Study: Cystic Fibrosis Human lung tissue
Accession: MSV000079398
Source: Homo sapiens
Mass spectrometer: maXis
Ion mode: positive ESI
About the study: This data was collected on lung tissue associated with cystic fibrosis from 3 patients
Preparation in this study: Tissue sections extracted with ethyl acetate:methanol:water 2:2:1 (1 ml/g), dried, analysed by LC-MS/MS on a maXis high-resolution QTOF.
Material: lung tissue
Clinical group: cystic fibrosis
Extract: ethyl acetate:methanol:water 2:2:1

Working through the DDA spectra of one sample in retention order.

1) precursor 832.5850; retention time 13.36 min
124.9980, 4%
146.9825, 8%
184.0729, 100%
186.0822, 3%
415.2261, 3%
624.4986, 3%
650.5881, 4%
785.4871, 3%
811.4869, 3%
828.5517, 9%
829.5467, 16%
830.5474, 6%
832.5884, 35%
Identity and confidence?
The ion is C46H84NNaO8P+. Class: Glycerophospholipids. This ion alone may not settle the call.

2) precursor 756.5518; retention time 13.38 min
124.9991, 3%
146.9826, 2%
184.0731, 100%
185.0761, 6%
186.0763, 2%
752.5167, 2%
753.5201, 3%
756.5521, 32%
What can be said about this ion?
Likely formula C42H78NO8P ([M+H]+, ion C42H79NO8P+). Class: Glycerophospholipids.

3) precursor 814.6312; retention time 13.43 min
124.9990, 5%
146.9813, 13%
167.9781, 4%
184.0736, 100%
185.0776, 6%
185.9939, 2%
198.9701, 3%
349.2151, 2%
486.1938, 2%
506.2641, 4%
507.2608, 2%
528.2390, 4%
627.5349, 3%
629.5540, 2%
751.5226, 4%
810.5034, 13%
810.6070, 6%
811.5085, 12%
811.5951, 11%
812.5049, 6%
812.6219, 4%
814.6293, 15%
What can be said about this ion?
Likely formula C46H88NO8P ([M+H]+, ion C46H89NO8P+). Class: Glycerophospholipids.

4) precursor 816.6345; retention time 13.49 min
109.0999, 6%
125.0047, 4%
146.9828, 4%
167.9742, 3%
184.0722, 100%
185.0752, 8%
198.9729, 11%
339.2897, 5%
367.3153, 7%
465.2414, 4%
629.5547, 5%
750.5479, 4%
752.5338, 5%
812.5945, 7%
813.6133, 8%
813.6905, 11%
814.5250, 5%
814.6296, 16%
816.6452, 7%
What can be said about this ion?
No annotation.

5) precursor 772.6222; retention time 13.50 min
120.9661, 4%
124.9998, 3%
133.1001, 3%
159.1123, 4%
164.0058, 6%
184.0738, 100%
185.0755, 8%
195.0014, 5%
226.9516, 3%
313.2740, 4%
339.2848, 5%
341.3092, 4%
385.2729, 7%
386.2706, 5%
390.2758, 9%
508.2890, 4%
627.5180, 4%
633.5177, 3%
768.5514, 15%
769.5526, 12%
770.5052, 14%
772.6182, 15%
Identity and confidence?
Lipid: PC O-36:2 (C44H86NO7P, [M+H]+).
Peaks:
- 772.6182 precursor
- 313.2740 C19H37O3+

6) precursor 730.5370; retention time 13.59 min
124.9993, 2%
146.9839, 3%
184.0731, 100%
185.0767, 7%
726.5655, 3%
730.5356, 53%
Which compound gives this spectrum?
The ion is C40H77NO8P+. Class: Glycerophospholipids.

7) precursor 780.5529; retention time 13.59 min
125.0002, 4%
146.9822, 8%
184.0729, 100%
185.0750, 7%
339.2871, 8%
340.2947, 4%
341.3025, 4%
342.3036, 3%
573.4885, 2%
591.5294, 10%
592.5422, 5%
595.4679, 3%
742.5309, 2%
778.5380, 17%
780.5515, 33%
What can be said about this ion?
Likely formula C44H78NO8P ([M+H]+, ion C44H79NO8P+). Class: Glycerophospholipids.
Peaks:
- 780.5515 precursor
- 341.3025 C21H41O3+
- 339.2871 C21H39O3+

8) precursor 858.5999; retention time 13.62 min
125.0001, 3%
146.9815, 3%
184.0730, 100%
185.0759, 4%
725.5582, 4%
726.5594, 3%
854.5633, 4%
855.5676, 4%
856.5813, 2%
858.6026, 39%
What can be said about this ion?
Lipid PC 42:8 (C50H84NO8P, [M+H]+); chains and positions are not fixed.
